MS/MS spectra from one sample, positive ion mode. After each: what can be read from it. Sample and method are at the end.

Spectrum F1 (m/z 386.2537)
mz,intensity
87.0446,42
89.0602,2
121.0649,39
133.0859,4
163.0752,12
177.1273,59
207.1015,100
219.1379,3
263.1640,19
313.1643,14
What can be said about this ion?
The ion is C20H36NO6+. Class: Benzene and substituted derivatives. Estimated probability 1.00. tR 526 s.
Peaks: 87.0446 = C4H7O2+; 121.0649 = C8H9O+; 163.0752 = C10H11O2+; 177.1273 = C12H17O+; 207.1015 = C12H15O3+; 313.1643 = C16H25O6+ (C4H11N lost)

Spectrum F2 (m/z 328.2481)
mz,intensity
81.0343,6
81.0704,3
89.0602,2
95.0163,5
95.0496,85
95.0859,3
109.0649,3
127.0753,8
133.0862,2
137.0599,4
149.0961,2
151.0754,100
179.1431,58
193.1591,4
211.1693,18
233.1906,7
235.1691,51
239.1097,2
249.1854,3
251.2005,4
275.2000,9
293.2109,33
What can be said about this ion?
Ion C18H34NO4+, likely [M+NH4]+ of C18H30O4; structure open. Estimated probability 0.92. tR 588 s.
Peaks: 81.0343 = C5H5O+; 95.0496 = C6H7O+; 127.0753 = C7H11O2+; 137.0599 = C8H9O2+; 151.0754 = C9H11O2+; 179.1431 = C12H19O+; 193.1591 = C13H21O+; 211.1693 = C13H23O2+; 233.1906 = C16H25O+ (C2H9NO3 lost); 235.1691 = C15H23O2+ (C3H11NO2 lost); 293.2109 = C18H29O3+ (H2O + NH3 lost)

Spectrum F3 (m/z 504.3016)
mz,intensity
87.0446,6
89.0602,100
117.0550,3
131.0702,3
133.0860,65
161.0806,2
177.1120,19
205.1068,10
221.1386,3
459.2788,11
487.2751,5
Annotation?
Ion C21H46NO12+, likely [M+NH4]+ of C21H42O12; structure open. Estimated probability 0.98. tR 275 s.
Possible structures for C21H42O12 [M+NH4]+ (probability): O=C(O)CCOCCOCCOCCOCCOCCOCCOCCOCCOCCO (0.15); COC(=O)COCCOCCOCCOCCOCCOCCOCCOCCOCCO (0.07); none of these (0.78)
Peaks: 87.0446 = C4H7O2+; 89.0602 = C4H9O2+; 133.0860 = C6H13O3+; 177.1120 = C8H17O4+; 205.1068 = C9H17O5+; 487.2751 = C21H43O12+ (NH3 lost)

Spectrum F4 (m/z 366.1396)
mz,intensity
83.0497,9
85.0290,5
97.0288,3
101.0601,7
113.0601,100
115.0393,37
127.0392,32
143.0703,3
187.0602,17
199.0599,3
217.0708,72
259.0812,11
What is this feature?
Ion C14H24NO10+, likely [M+NH4]+ of C14H20O10; structure open. Class: Carboxylic acids and derivatives. Estimated probability 0.97. tR 422 s.
Peaks: 83.0497 = C5H7O+; 85.0290 = C4H5O2+; 101.0601 = C5H9O2+; 113.0601 = C6H9O2+; 115.0393 = C5H7O3+; 127.0392 = C6H7O3+; 187.0602 = C8H11O5+; 217.0708 = C9H13O6+; 259.0812 = C11H15O7+

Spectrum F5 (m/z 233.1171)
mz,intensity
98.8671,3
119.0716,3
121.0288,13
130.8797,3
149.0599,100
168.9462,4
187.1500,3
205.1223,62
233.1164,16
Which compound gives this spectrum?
The ion is C14H17O3+. Class: Organooxygen compounds. Estimated probability 1.00. tR 481 s.
Peaks: 121.0288 = C7H5O2+; 149.0599 = C9H9O2+ (C5H8O lost); 205.1223 = C13H17O2+ (CO lost); 233.1164 = C14H17O3+ precursor

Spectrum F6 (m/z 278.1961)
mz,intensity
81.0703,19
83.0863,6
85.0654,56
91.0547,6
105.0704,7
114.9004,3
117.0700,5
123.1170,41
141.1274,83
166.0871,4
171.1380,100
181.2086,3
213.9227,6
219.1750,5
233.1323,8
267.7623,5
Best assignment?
Tentative composition C13H28NO5+. Estimated probability 0.83. tR 595 s.
Peaks: 81.0703 = C6H9+; 83.0863 = C6H11+; 85.0654 = C5H9O+; 91.0547 = C7H7+; 105.0704 = C8H9+; 117.0700 = C9H9+; 123.1170 = C9H15+; 141.1274 = C9H17O+; 171.1380 = C10H19O2+

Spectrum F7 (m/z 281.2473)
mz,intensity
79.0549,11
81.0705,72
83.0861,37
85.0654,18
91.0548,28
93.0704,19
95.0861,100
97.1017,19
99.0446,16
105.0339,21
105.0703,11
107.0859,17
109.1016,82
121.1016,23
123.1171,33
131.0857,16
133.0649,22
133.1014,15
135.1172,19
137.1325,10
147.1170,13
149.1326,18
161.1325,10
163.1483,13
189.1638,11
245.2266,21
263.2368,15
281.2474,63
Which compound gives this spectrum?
The ion is C18H33O2+. Class: Fatty Acyls. Estimated probability 1.00. tR 590 s.
Peaks: 79.0549 = C6H7+; 81.0705 = C6H9+; 83.0861 = C6H11+; 85.0654 = C5H9O+; 91.0548 = C7H7+; 93.0704 = C7H9+; 95.0861 = C7H11+; 97.1017 = C7H13+; 99.0446 = C5H7O2+; 105.0703 = C8H9+; 107.0859 = C8H11+; 109.1016 = C8H13+; 121.1016 = C9H13+; 123.1171 = C9H15+; 131.0857 = C10H11+; 133.1014 = C10H13+; 135.1172 = C10H15+; 137.1325 = C10H17+; 147.1170 = C11H15+; 149.1326 = C11H17+; 163.1483 = C12H19+; 245.2266 = C18H29+ (2 H2O lost); 263.2368 = C18H31O+ (H2O lost); 281.2474 = C18H33O2+ precursor

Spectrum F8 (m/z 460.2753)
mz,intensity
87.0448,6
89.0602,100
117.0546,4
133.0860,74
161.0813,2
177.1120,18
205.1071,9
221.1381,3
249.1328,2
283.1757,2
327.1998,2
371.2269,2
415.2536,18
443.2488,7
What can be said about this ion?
Ion C19H42NO11+, likely [M+NH4]+ of C19H38O11; structure open. Class: Carboxylic acids and derivatives. Estimated probability 0.94. tR 262 s.
Possible structures for C19H38O11 [M+NH4]+ (probability): O=COCCOCCOCCOCCOCCOCCOCCOCCOCCO (in silico) (0.18); O=C(O)CCOCCOCCOCCOCCOCCOCCOCCOCCO (0.12); none of these (0.70)
Peaks: 87.0448 = C4H7O2+; 89.0602 = C4H9O2+; 133.0860 = C6H13O3+; 177.1120 = C8H17O4+; 205.1071 = C9H17O5+; 415.2536 = C18H39O10+ (CH3NO lost); 443.2488 = C19H39O11+ (NH3 lost)

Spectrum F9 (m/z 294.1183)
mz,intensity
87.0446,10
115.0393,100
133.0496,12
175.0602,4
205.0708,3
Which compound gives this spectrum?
Ion C11H20NO8+, likely [M+NH4]+ of C11H16O8; structure open. Estimated probability 0.84. tR 372 s.
Possible structures for C11H16O8 [M+NH4]+ (probability): CC(=O)OC(C)C(=O)OC(C)C(=O)OC(C)C(=O)O (0.16); CC(=O)OCOC(=O)CCCC(=O)OCOC(C)=O (in silico) (0.05); 1,1,1-triacetyloxypropan-2-yl acetate, CC(=O)OC(C)C(OC(C)=O)(OC(C)=O)OC(C)=O (0.03); none of these (0.76)
Peaks: 87.0446 = C4H7O2+; 115.0393 = C5H7O3+; 133.0496 = C5H9O4+; 175.0602 = C7H11O5+

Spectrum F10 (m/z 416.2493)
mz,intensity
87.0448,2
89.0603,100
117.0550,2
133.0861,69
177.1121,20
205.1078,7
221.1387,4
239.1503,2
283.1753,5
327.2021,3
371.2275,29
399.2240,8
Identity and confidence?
Ion C17H38NO10+, likely [M+NH4]+ of C17H34O10; structure open. Estimated probability 0.93. tR 246 s.
Possible structures for C17H34O10 [M+NH4]+ (probability): O=COCCOCCOCCOCCOCCOCCOCCOCCO (in silico) (0.20); none of these (0.80)
Peaks: 89.0603 = C4H9O2+; 133.0861 = C6H13O3+; 177.1121 = C8H17O4+; 205.1078 = C9H17O5+; 283.1753 = C12H27O7+; 371.2275 = C16H35O9+ (CH3NO lost); 399.2240 = C17H35O10+ (NH3 lost)

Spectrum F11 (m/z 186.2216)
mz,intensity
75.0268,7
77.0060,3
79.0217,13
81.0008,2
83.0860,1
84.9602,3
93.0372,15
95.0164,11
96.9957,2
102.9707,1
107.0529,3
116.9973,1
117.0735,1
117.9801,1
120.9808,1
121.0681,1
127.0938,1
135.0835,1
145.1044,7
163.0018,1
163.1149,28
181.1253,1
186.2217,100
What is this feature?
Unknown. tR 371 s.

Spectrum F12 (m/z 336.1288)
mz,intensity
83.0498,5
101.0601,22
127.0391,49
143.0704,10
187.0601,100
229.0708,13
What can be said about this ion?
The ion is C13H22NO9+. Estimated probability 0.96. tR 399 s.
Peaks: 83.0498 = C5H7O+; 101.0601 = C5H9O2+; 127.0391 = C6H7O3+; 143.0704 = C7H11O3+; 187.0601 = C8H11O5+; 229.0708 = C10H13O6+

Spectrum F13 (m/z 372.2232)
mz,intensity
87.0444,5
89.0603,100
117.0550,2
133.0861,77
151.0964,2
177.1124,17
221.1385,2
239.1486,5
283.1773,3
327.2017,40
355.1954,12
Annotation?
Ion C15H34NO9+, likely [M+NH4]+ of C15H30O9; structure open. Class: Carboxylic acids and derivatives. Estimated probability 0.95. tR 229 s.
Possible structures for C15H30O9 [M+NH4]+ (probability): O=C(O)CCOCCOCCOCCOCCOCCOCCO (0.43); COC(=O)COCCOCCOCCOCCOCCOCCO (0.09); none of these (0.48)
Peaks: 87.0444 = C4H7O2+; 89.0603 = C4H9O2+; 133.0861 = C6H13O3+; 177.1124 = C8H17O4+; 239.1486 = C10H23O6+; 327.2017 = C14H31O8+ (CH3NO lost)

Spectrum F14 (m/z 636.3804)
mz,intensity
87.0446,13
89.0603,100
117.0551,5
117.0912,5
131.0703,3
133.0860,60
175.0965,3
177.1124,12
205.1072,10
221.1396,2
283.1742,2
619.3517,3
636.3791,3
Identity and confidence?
Ion C27H58NO15+, likely [M+NH4]+ of C27H54O15; structure open. Class: Carboxylic acids and derivatives. Estimated probability 0.98. tR 306 s.
Possible structures for C27H54O15 [M+NH4]+ (probability): O=C(O)CCOCCOCCOCCOCCOCCOCCOCCOCCOCCOCCOCCOCCO (0.18); COC(=O)COCCOCCOCCOCCOCCOCCOCCOCCOCCOCCOCCOCCO (0.13); O=COCCOCCOCCOCCOCCOCCOCCOCCOCCOCCOCCOCCOCCO (in silico) (0.05); none of these (0.64)
Peaks: 87.0446 = C4H7O2+; 89.0603 = C4H9O2+; 117.0551 = C5H9O3+; 117.0912 = C6H13O2+; 133.0860 = C6H13O3+; 177.1124 = C8H17O4+; 205.1072 = C9H17O5+; 636.3791 = C27H58NO15+ precursor

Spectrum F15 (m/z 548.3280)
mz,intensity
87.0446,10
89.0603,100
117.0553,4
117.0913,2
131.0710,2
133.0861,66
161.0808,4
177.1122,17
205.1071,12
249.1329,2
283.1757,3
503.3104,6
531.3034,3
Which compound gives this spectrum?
Ion C23H50NO13+, likely [M+NH4]+ of C23H46O13; structure open. Class: Carboxylic acids and derivatives. Estimated probability 0.99. tR 286 s.
Possible structures for C23H46O13 [M+NH4]+ (probability): O=C(O)CCOCCOCCOCCOCCOCCOCCOCCOCCOCCOCCO (0.20); COC(=O)COCCOCCOCCOCCOCCOCCOCCOCCOCCOCCO (0.12); O=COCCOCCOCCOCCOCCOCCOCCOCCOCCOCCOCCO (in silico) (0.11); none of these (0.57)
Peaks: 87.0446 = C4H7O2+; 89.0603 = C4H9O2+; 133.0861 = C6H13O3+; 161.0808 = C7H13O4+; 177.1122 = C8H17O4+; 205.1071 = C9H17O5+

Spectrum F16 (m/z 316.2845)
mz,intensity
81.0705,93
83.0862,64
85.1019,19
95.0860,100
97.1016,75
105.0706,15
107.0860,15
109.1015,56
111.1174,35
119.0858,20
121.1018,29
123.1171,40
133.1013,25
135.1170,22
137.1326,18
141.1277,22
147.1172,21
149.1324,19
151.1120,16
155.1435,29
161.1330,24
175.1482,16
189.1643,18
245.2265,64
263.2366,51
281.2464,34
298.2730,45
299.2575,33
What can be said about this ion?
The ion is C18H38NO3+. Estimated probability 1.00. tR 571 s.
Peaks: 81.0705 = C6H9+; 83.0862 = C6H11+; 85.1019 = C6H13+; 95.0860 = C7H11+; 97.1016 = C7H13+; 105.0706 = C8H9+; 107.0860 = C8H11+; 109.1015 = C8H13+; 111.1174 = C8H15+; 119.0858 = C9H11+; 121.1018 = C9H13+; 123.1171 = C9H15+; 133.1013 = C10H13+; 135.1170 = C10H15+; 137.1326 = C10H17+; 141.1277 = C9H17O+; 147.1172 = C11H15+; 149.1324 = C11H17+; 151.1120 = C10H15O+; 155.1435 = C10H19O+; 161.1330 = C12H17+; 245.2265 = C18H29+ (H9NO3 lost)

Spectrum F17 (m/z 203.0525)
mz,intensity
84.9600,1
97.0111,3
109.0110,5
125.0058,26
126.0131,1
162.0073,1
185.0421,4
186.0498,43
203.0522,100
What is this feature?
Level 2: Diphenylsulfoxide | C12H10OS | [M+H]+ | O=S(c1ccccc1)c1ccccc1. tR 427 s.
Peaks: 97.0111 = C5H5S+; 109.0110 = C6H5S+ (C6H6O lost); 125.0058 = C6H5OS+ from *S(=O)c1ccccc1; 185.0421 = C12H9S+ (H2O lost); 186.0498 = C12H10S+•; 203.0522 = C12H11OS+ precursor

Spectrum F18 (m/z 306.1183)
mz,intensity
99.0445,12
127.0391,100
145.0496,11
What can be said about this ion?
The ion is C12H20NO8+. Estimated probability 0.99. tR 424 s.
Peaks: 99.0445 = C5H7O2+; 127.0391 = C6H7O3+; 145.0496 = C6H9O4+

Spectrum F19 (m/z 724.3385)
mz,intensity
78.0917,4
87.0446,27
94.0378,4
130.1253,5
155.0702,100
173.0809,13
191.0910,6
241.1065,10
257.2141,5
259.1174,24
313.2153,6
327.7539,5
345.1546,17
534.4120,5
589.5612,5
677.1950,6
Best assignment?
Ion C32H54NO17+, likely [M+NH4]+ of C32H50O17; structure open. Class: Carboxylic acids and derivatives. Estimated probability 0.97. tR 561 s.
Possible structures for C32H50O17 [M+NH4]+ (probability): CC(O)CC(=O)OC(C)CC(=O)OC(C)CC(=O)OC(C)CC(=O)OC(C)CC(=O)OC(C)CC(=O)OC(C)CC(=O)OC(C)CC(=O)O (in silico) (0.24); none of these (0.76)
Peaks: 87.0446 = C4H7O2+; 155.0702 = C8H11O3+; 173.0809 = C8H13O4+; 191.0910 = C8H15O5+; 259.1174 = C12H19O6+; 345.1546 = C16H25O8+

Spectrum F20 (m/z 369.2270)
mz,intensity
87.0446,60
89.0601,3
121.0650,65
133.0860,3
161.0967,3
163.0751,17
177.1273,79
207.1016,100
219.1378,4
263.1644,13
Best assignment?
The ion is C20H33O6+. Class: Benzene and substituted derivatives. Estimated probability 1.00. tR 528 s.
Peaks: 87.0446 = C4H7O2+; 121.0650 = C8H9O+; 163.0751 = C10H11O2+; 177.1273 = C12H17O+; 207.1016 = C12H15O3+; 219.1378 = C14H19O2+; 263.1644 = C16H23O3+

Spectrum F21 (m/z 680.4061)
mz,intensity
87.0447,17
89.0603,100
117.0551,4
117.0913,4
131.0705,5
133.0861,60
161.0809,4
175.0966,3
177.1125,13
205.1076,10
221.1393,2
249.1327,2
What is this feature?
Ion C29H62NO16+, likely [M+NH4]+ of C29H58O16; structure open. Class: Carboxylic acids and derivatives. Estimated probability 0.84. tR 315 s.
Possible structures for C29H58O16 [M+NH4]+ (probability): O=C(O)CCOCCOCCOCCOCCOCCOCCOCCOCCOCCOCCOCCOCCOCCO (0.21); COC(=O)COCCOCCOCCOCCOCCOCCOCCOCCOCCOCCOCCOCCOCCO (0.11); O=COCCOCCOCCOCCOCCOCCOCCOCCOCCOCCOCCOCCOCCOCCO (in silico) (0.04); none of these (0.64)
Peaks: 87.0447 = C4H7O2+; 89.0603 = C4H9O2+; 117.0551 = C5H9O3+; 131.0705 = C6H11O3+; 133.0861 = C6H13O3+; 177.1125 = C8H17O4+; 205.1076 = C9H17O5+

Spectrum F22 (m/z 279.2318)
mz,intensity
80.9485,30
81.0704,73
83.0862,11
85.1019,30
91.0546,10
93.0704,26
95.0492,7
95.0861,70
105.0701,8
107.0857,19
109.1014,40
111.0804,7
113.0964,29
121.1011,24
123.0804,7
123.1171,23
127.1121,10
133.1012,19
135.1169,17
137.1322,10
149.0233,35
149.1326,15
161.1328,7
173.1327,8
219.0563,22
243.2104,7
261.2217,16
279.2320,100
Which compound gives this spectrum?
The ion is C18H31O2+. Estimated probability 1.00. tR 534 s.
Peaks: 81.0704 = C6H9+; 83.0862 = C6H11+; 85.1019 = C6H13+; 91.0546 = C7H7+; 93.0704 = C7H9+; 95.0492 = C6H7O+; 95.0861 = C7H11+; 105.0701 = C8H9+; 107.0857 = C8H11+; 109.1014 = C8H13+; 111.0804 = C7H11O+; 113.0964 = C7H13O+; 121.1011 = C9H13+; 123.0804 = C8H11O+; 123.1171 = C9H15+; 127.1121 = C8H15O+; 133.1012 = C10H13+; 135.1169 = C10H15+; 137.1322 = C10H17+; 149.1326 = C11H17+; 161.1328 = C12H17+; 243.2104 = C18H27+ (2 H2O lost); 261.2217 = C18H29O+ (H2O lost); 279.2320 = C18H31O2+ precursor

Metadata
MS platform: Q Exactive
Run details: run type: blank
Title: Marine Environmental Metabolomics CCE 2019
